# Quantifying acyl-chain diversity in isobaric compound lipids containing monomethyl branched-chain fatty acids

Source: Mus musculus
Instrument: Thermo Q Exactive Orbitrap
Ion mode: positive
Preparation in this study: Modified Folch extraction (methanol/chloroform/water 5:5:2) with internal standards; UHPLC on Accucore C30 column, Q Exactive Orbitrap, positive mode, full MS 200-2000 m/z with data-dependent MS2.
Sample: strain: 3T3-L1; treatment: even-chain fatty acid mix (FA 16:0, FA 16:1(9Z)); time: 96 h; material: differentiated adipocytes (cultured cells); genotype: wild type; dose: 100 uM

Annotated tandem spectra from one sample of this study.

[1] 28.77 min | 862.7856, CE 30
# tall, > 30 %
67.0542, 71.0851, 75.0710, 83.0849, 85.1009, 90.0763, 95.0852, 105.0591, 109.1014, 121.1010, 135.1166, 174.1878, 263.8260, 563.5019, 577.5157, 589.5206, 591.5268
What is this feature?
[M+NH4]+ of TG 51:2, C54H100O6 (rule-based lipid annotation).
Assigned peaks: 577.5157 C37H69O4+; 563.5019 C36H67O4+; 135.1166 C10H15+; 121.1010 C9H13+; 109.1014 C8H13+; 95.0852 C7H11+; 85.1009 C6H13+; 83.0849 C6H11+; 71.0851 C5H11+; 67.0542 C5H7+

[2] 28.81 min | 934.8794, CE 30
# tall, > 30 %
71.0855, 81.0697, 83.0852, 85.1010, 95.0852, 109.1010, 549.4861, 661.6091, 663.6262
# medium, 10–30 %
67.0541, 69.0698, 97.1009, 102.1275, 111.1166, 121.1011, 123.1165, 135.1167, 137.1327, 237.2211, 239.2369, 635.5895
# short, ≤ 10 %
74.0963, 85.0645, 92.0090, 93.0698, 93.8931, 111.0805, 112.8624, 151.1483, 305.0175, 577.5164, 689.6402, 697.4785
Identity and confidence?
Ion formula C59H116NO6+; adduct and structure open. Likely class: Glycerolipids.
Assigned peaks: 689.6402 C45H85O4+; 663.6262 C43H83O4+; 661.6091 C43H81O4+; 577.5164 C37H69O4+; 549.4861 C35H65O4+; 239.2369 C16H31O+; 237.2211 C16H29O+; 151.1483 C11H19+; 137.1327 C10H17+; 135.1167 C10H15+; 123.1165 C9H15+; 121.1011 C9H13+; 111.1166 C8H15+; 111.0805 C7H11O+; 109.1010 C8H13+; 97.1009 C7H13+; 95.0852 C7H11+; 93.0698 C7H9+; 85.1010 C6H13+; 85.0645 C5H9O+; 83.0852 C6H11+; 81.0697 C6H9+; 71.0855 C5H11+; 69.0698 C5H9+; 67.0541 C5H7+

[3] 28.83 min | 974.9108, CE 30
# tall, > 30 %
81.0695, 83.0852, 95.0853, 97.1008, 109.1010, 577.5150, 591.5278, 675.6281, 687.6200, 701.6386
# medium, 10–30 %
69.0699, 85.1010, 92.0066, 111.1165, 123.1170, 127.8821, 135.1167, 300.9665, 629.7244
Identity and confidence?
triacylglycerol; TG 59:2; C62H116O6; [M+NH4]+.
Assigned peaks: 675.6281 C44H83O4+; 135.1167 C10H15+; 123.1170 C9H15+; 111.1165 C8H15+; 109.1010 C8H13+; 97.1008 C7H13+; 95.0853 C7H11+; 85.1010 C6H13+; 83.0852 C6H11+; 81.0695 C6H9+; 69.0699 C5H9+

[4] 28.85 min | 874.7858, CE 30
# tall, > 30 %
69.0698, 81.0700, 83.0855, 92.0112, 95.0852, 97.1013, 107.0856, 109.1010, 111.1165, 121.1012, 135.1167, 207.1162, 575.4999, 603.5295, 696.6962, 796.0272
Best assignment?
triacylglycerol; TG 52:3; C55H100O6; [M+NH4]+.
Assigned peaks: 575.4999 C37H67O4+; 207.1162 C16H15+; 135.1167 C10H15+; 121.1012 C9H13+; 111.1165 C8H15+; 109.1010 C8H13+; 107.0856 C8H11+; 97.1013 C7H13+; 95.0852 C7H11+; 83.0855 C6H11+; 81.0700 C6H9+; 69.0698 C5H9+

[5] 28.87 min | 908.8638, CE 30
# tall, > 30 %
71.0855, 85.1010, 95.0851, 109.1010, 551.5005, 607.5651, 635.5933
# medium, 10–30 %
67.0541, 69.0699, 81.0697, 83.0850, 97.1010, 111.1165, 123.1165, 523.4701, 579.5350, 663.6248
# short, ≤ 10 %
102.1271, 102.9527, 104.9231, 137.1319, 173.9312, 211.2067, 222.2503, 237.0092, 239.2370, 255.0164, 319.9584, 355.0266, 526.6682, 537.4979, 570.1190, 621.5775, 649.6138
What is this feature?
[M+NH4]+ of TG 54:0, C57H110O6 (rule-based lipid annotation).
Assigned peaks: 663.6248 C43H83O4+; 607.5651 C39H75O4+; 579.5350 C37H71O4+; 551.5005 C35H67O4+; 523.4701 C33H63O4+; 239.2370 C16H31O+; 137.1319 C10H17+; 123.1165 C9H15+; 111.1165 C8H15+; 109.1010 C8H13+; 102.1271 C6H16N+; 97.1010 C7H13+; 95.0851 C7H11+; 85.1010 C6H13+; 83.0850 C6H11+; 81.0697 C6H9+; 71.0855 C5H11+; 69.0699 C5H9+; 67.0541 C5H7+

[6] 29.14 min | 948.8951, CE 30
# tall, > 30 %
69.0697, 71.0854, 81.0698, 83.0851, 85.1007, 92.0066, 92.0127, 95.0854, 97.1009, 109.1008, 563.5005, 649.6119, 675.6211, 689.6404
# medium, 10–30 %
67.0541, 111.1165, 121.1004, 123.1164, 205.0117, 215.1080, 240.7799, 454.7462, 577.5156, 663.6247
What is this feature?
Ion formula C60H118NO6+; adduct and structure open.
Assigned peaks: 689.6404 C45H85O4+; 663.6247 C43H83O4+; 649.6119 C42H81O4+; 577.5156 C37H69O4+; 563.5005 C36H67O4+; 123.1164 C9H15+; 121.1004 C9H13+; 111.1165 C8H15+; 109.1008 C8H13+; 97.1009 C7H13+; 95.0854 C7H11+; 85.1007 C6H13+; 83.0851 C6H11+; 81.0698 C6H9+; 71.0854 C5H11+; 69.0697 C5H9+; 67.0541 C5H7+

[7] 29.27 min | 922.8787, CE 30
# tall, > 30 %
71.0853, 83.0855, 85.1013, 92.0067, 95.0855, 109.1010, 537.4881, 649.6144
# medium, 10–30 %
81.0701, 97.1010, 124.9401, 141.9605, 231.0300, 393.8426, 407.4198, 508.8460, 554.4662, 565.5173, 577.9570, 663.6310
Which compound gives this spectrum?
triacylglycerol; TG 55:0; C58H112O6; [M+NH4]+.
Assigned peaks: 565.5173 C36H69O4+; 537.4881 C34H65O4+; 109.1010 C8H13+; 97.1010 C7H13+; 95.0855 C7H11+; 85.1013 C6H13+; 83.0855 C6H11+; 81.0701 C6H9+; 71.0853 C5H11+

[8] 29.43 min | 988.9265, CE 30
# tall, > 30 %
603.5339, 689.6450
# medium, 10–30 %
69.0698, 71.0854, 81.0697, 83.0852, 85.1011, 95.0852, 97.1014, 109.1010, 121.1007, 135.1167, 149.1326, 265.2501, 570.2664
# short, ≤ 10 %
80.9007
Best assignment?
triacylglycerol; TG 60:2; C63H118O6; [M+NH4]+.
Assigned peaks: 603.5339 C39H71O4+; 149.1326 C11H17+; 135.1167 C10H15+; 121.1007 C9H13+; 109.1010 C8H13+; 97.1014 C7H13+; 95.0852 C7H11+; 85.1011 C6H13+; 83.0852 C6H11+; 81.0697 C6H9+; 71.0854 C5H11+; 69.0698 C5H9+

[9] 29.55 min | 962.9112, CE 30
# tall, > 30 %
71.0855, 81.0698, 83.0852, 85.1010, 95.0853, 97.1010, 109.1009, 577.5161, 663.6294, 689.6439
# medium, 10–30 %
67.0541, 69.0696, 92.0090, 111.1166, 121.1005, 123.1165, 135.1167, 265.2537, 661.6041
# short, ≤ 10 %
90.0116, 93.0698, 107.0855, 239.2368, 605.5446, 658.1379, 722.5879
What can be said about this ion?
Lipid: TG 58:1 (C61H116O6, [M+NH4]+).
Assigned peaks: 689.6439 C45H85O4+; 577.5161 C37H69O4+; 239.2368 C16H31O+; 135.1167 C10H15+; 123.1165 C9H15+; 121.1005 C9H13+; 111.1166 C8H15+; 109.1009 C8H13+; 107.0855 C8H11+; 97.1010 C7H13+; 95.0853 C7H11+; 93.0698 C7H9+; 85.1010 C6H13+; 83.0852 C6H11+; 81.0698 C6H9+; 71.0855 C5H11+; 69.0696 C5H9+; 67.0541 C5H7+

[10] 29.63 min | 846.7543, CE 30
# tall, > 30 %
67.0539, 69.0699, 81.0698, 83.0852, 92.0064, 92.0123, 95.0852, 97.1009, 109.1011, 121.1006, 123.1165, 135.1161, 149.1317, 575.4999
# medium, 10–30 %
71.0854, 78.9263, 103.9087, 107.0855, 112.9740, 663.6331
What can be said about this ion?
Ion formula C53H100NO6+; adduct and structure open. Likely class: Glycerolipids.
Assigned peaks: 575.4999 C37H67O4+; 149.1317 C11H17+; 135.1161 C10H15+; 123.1165 C9H15+; 121.1006 C9H13+; 109.1011 C8H13+; 107.0855 C8H11+; 97.1009 C7H13+; 95.0852 C7H11+; 83.0852 C6H11+; 81.0698 C6H9+; 71.0854 C5H11+; 69.0699 C5H9+; 67.0539 C5H7+

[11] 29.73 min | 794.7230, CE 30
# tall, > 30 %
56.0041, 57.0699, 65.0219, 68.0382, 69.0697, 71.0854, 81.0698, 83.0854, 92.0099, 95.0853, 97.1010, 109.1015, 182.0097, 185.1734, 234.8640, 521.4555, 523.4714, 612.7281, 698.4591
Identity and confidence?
Best ion formula, uncertain: C49H96NO6+.
Assigned peaks: 523.4714 C33H63O4+; 521.4555 C33H61O4+; 109.1015 C8H13+; 97.1010 C7H13+; 95.0853 C7H11+; 83.0854 C6H11+; 81.0698 C6H9+; 71.0854 C5H11+; 69.0697 C5H9+; 57.0699 C4H9+

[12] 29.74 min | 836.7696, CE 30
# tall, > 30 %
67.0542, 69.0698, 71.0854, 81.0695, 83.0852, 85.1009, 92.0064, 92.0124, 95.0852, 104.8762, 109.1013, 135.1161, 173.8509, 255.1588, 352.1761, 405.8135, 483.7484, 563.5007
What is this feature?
Ion formula C52H102NO6+; adduct and structure open. Likely class: Glycerolipids.
Assigned peaks: 563.5007 C36H67O4+; 255.1588 C14H23O4+; 135.1161 C10H15+; 109.1013 C8H13+; 95.0852 C7H11+; 85.1009 C6H13+; 83.0852 C6H11+; 81.0695 C6H9+; 71.0854 C5H11+; 69.0698 C5H9+; 67.0542 C5H7+

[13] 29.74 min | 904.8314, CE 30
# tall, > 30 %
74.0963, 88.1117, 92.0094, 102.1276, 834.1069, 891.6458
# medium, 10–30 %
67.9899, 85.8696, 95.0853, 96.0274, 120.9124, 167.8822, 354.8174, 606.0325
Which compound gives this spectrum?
Ion formula C57H110NO6+; adduct and structure open.
Assigned peaks: 95.0853 C7H11+; 67.9899 C3O2+•

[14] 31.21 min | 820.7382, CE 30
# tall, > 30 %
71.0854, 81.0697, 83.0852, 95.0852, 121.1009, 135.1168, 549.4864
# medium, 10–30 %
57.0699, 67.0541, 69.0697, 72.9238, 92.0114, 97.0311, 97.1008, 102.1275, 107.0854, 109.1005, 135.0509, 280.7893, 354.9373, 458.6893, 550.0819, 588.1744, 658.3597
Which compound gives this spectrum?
Best ion formula, uncertain: C51H98NO6+.
Assigned peaks: 549.4864 C35H65O4+; 135.1168 C10H15+; 121.1009 C9H13+; 109.1005 C8H13+; 107.0854 C8H11+; 97.1008 C7H13+; 95.0852 C7H11+; 83.0852 C6H11+; 81.0697 C6H9+; 71.0854 C5H11+; 69.0697 C5H9+; 67.0541 C5H7+; 57.0699 C4H9+

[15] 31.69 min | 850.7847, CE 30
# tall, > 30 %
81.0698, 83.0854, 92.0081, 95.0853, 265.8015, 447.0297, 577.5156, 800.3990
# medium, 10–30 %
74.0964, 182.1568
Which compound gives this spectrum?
Ion formula C53H104NO6+; adduct and structure open. Likely class: Glycerolipids.
Assigned peaks: 577.5156 C37H69O4+; 95.0853 C7H11+; 83.0854 C6H11+; 81.0698 C6H9+
